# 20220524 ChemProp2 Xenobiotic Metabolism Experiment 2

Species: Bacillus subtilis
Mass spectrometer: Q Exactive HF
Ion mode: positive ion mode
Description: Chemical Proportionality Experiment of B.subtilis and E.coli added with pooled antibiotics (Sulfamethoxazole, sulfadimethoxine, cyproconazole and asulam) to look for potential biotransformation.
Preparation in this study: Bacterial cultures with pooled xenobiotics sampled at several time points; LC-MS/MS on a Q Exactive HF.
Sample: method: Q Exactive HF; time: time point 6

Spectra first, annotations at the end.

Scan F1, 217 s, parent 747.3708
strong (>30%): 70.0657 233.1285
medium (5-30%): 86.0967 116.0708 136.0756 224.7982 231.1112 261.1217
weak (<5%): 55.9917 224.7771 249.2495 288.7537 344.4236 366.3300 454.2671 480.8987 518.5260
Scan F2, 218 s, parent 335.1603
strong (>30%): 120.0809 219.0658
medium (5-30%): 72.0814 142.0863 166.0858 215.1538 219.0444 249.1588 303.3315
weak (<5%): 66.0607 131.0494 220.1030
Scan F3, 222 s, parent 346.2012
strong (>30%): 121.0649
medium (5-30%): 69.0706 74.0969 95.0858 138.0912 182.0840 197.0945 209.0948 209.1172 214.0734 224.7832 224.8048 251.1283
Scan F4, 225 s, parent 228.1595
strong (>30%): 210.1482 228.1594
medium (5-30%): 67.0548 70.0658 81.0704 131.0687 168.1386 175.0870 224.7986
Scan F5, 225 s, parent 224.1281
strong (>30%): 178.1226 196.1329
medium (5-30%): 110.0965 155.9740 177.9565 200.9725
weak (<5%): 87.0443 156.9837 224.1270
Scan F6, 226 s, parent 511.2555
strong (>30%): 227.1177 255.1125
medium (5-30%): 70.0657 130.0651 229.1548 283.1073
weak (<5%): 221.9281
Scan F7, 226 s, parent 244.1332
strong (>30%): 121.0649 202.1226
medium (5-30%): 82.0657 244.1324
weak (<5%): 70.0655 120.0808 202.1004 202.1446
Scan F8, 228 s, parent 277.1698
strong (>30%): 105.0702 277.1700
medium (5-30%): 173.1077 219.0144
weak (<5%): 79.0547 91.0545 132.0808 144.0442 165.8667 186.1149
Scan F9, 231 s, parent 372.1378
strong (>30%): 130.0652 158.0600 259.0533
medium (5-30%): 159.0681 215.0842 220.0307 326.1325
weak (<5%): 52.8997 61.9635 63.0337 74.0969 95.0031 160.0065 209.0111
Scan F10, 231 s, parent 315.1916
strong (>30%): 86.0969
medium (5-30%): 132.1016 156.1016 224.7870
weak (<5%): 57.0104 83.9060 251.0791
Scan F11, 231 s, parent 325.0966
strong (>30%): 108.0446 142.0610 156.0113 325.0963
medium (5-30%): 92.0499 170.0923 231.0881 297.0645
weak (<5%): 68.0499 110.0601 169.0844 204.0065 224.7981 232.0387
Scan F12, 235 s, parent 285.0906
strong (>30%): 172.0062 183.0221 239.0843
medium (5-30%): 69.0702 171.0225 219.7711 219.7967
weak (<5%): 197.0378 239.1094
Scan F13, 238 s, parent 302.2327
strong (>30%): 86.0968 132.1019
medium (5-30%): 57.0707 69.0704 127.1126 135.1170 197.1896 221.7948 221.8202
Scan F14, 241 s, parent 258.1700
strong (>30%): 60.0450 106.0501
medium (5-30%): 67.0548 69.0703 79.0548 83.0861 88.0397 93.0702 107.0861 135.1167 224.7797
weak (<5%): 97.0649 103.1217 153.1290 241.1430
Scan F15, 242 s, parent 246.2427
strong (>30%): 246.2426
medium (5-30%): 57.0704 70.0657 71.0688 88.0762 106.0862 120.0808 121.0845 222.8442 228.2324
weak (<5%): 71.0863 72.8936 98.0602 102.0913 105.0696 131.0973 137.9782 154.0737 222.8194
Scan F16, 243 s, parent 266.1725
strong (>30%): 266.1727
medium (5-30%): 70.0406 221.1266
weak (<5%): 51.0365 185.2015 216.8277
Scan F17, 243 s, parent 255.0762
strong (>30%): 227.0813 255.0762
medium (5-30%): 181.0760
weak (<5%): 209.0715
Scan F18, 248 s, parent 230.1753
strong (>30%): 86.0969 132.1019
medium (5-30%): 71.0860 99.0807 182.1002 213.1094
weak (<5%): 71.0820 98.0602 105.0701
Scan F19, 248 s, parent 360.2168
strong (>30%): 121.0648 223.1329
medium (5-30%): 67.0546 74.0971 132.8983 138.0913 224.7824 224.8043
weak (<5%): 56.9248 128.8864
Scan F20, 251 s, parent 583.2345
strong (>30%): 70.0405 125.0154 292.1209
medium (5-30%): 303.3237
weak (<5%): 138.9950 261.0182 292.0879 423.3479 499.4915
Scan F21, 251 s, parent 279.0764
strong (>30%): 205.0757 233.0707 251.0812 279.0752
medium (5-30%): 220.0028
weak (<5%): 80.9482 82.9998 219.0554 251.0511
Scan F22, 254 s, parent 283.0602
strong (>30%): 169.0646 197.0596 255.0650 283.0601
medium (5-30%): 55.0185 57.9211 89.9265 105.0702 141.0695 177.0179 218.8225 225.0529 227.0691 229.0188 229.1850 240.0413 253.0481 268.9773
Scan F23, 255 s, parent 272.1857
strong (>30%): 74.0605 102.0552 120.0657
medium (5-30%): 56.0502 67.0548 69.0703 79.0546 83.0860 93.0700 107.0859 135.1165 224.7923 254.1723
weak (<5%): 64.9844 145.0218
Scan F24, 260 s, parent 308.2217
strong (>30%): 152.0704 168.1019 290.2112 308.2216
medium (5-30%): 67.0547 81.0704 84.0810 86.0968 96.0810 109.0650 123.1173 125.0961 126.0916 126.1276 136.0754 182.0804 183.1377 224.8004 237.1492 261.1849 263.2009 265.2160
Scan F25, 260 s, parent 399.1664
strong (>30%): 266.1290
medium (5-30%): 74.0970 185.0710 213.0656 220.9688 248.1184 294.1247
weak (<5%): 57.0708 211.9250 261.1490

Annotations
F1 (747.3708): C39H51N6O9+; most likely C39H50N6O9 as [M+H]+. No structure assigned.
Possible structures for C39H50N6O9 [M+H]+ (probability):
- CC(C)CC(NC(=O)C(Cc1ccccc1)NC(=O)C1CCC(=O)N1)C(=O)N1CCCC1C(=O)NC(Cc1ccc(O)cc1)C(=O)N1CCCC1C(=O)O (in silico): 10%
- not listed: 90%
F2 (335.1603): C17H23N2O5+; most likely C17H22N2O5 as [M+H]+. No structure assigned. Class: Carboxylic acids and derivatives.
Possible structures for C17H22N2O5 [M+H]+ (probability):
- CC(=O)C(=O)NC(C(=O)NC(Cc1ccccc1)C(=O)O)C(C)C (in silico): 20%
- not listed: 80%
F3 (346.2012): Ion formula C20H28NO4+; adduct and structure open.
F4 (228.1595): Ion formula C12H22NO3+; adduct and structure open.
Possible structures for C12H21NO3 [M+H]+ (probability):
- COC(=O)C(C)C1(O)CCN2CCCC2C1: 13%
- 3-[(1-hydroxy-3-methylcyclohexyl)methyl]-1,3-oxazinan-2-one, CC1CCCC(O)(CN2CCCOC2=O)C1: 3%
- not listed: 84%
F5 (224.1281): Ion formula C12H18NO3+; adduct and structure open.
F6 (511.2555): C27H35N4O6+; most likely C27H34N4O6 as [M+H]+. No structure assigned.
F7 (244.1332): Ion formula C15H18NO2+; adduct and structure open.
F8 (277.1698): Ion formula C19H21N2+; adduct and structure open.
F9 (372.1378): Formula only (level 4): C19H21N3O3S, [M+H]+.
F10 (315.1916): C15H27N2O5+; most likely C15H26N2O5 as [M+H]+. No structure assigned. Class: Carboxylic acids and derivatives.
F11 (325.0966): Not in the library, but it fragments like sulfacytine (CCn1ccc(NS(=O)(=O)c2ccc(N)cc2)nc1=O) offset by +30.0106 = +CH2O. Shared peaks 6, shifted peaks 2. Ion C13H17N4O4S+, neutral C13H16N4O4S. The formula is firmer than the structure.
F12 (285.0906): C12H17N2O4S+; most likely C12H16N2O4S as [M+H]+. No structure assigned. Class: Carboxylic acids and derivatives.
F13 (302.2327): C16H32NO4+; most likely C16H31NO4 as [M+H]+. No structure assigned. Class: Carboxylic acids and derivatives.
F14 (258.1700): Ion formula C13H24NO4+; adduct and structure open.
F15 (246.2427): Ion formula C14H32NO2+; adduct and structure open.
F16 (266.1725): C13H25NNaO3+; most likely C13H25NO3 as [M+Na]+. No structure assigned. This ion alone may not settle the call.
F17 (255.0762): C14H11N2O3+; most likely C14H10N2O3 as [M+H]+. No structure assigned.
Possible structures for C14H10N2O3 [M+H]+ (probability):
- 9H-Pyrido(3,4-b)indole-3-carboxylic acid, 1-acetyl-, CC(=O)c1nc(C(=O)O)cc2c1[nH]c1ccccc12: 15%
- O=C(O)c1cc2c([nH]c3ccccc32)c(C=CO)n1 (in silico): 5%
- 5-methyl-4-oxo-1H-1,10-phenanthroline-2-carboxylic acid, Cc1cc2cccnc2c2[nH]c(C(=O)O)cc(=O)c12: 3%
- not listed: 77%
F18 (230.1753): C12H24NO3+; most likely C12H23NO3 as [M+H]+. No structure assigned. Class: Carboxylic acids and derivatives.
F19 (360.2168): Ion formula C21H30NO4+; adduct and structure open.
F20 (583.2345): Ion formula C30H37Cl2N6O2+; adduct and structure open. Class: Benzene and substituted derivatives.
F21 (279.0764): C16H11N2O3+; most likely C16H10N2O3 as [M+H]+. No structure assigned.
Possible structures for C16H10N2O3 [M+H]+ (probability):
- 1-(furan-3-yl)-9H-pyrido[3,4-b]indole-3-carboxylic acid, O=C(O)c1cc2c([nH]c3ccccc32)c(-c2ccoc2)n1: 24%
- Dehydroxymethylflazine, O=C(O)c1cc2c([nH]c3ccccc32)c(-c2ccco2)n1: 23%
- O=C(O)C(=O)c1c[nH]c2c1ccc1c3ccccc3[nH]c12: 4%
- 11-oxo-5,10-dihydroindolo[3,2-b]quinoline-9-carboxylic acid, O=C(O)c1cccc2c1[nH]c1c(=O)c3ccccc3[nH]c12: 3%
- not listed: 46%
F22 (283.0602): Ion formula C16H11O5+; adduct and structure open.
F23 (272.1857): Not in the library, but it fragments like nonanoylhomoserine (CCCCCCCCC(=O)NC(CCO)C(=O)O) offset by +12.0000 = +C. (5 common, 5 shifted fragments) Ion C14H26NO4+, neutral C14H25NO4. The formula is firmer than the structure.
F24 (308.2217): C18H30NO3+; most likely C18H29NO3 as [M+H]+. No structure assigned.
F25 (399.1664): C20H23N4O5+; most likely C20H22N4O5 as [M+H]+. No structure assigned.
Possible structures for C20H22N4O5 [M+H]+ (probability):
- CC(C)C(NC(=O)c1cc2c(cn1)[nH]c1ccccc12)C(=O)NC(CO)C(=O)O (in silico): 21%
- not listed: 79%
